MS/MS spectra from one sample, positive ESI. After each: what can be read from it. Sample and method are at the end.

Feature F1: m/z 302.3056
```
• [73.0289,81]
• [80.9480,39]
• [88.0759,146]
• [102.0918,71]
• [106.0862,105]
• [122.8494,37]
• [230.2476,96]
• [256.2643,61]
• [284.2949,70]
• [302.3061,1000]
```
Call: Composition C18H40NO2+; not identified further. Class: Fatty Acyls. (p = 1.00). Observed at 6.0 min.

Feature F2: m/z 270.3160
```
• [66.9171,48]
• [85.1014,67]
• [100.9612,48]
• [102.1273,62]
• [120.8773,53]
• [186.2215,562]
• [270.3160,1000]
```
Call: Composition C18H40N+; not identified further. Class: Organonitrogen compounds. (p = 1.00). Observed at 10.4 min.

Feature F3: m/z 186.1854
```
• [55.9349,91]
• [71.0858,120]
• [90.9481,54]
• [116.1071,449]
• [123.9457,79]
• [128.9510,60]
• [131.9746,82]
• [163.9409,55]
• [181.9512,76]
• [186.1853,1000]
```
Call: Ion C11H24NO+, likely [M+H]+ of C11H23NO; structure open. (p = 0.95). Observed at 10.5 min.
Structure candidates for C11H23NO [M+H]+, most likely first: 3-methyl-N-(2-methylbutyl)pentanamide, CCC(C)CNC(=O)CC(C)CC (16%) | CCC(C)CNC(=O)C(C)C(C)C (in silico) (15%) | N-[(2S)-2-methylbutyl]hexanamide, CCCCCC(=O)NCC(C)CC (4%) | other (65%)

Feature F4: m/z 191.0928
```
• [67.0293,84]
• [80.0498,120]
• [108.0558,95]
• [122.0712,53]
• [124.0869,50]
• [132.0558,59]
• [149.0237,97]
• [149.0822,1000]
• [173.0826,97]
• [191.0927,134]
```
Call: Ion C9H11N4O+, likely [M+H]+ of C9H10N4O; structure open. (p = 0.92). Observed at 11.2 min.

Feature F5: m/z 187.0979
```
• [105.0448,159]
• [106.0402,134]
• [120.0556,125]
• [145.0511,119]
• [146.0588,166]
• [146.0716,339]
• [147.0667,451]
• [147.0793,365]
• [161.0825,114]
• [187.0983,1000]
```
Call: Best ion formula, uncertain: C10H11N4+. (p = 0.65). Observed at 13.3 min.

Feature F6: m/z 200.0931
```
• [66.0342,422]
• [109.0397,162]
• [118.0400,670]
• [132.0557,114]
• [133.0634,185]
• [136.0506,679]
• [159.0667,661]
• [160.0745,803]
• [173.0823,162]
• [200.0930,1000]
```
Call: Composition C10H10N5+; not identified further. (p = 0.93). Observed at 13.4 min.

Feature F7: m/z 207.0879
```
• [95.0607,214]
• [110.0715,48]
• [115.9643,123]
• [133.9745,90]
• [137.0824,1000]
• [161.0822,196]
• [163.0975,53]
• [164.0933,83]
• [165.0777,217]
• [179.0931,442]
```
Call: Composition C9H11N4O2+; not identified further. (p = 0.99). Observed at 13.4 min.

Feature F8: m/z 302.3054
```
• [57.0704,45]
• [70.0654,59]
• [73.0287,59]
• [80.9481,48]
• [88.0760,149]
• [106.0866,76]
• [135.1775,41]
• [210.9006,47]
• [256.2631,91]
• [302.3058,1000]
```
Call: Composition C18H40NO2+; not identified further. (p = 1.00). Observed at 14.0 min.
Structure candidates, most likely first: stearic acid, CCCCCCCCCCCCCCCCCC(=O)O as [M+NH4]+ (30%) | 2,2'-(Tetradecylimino)diethanol, CCCCCCCCCCCCCCN(CCO)CCO as [M+H]+ (14%) | other (56%)

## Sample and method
Acquired on: Q Exactive
Run type: blank
Dataset: Cheese culture extracts 20190516
Repository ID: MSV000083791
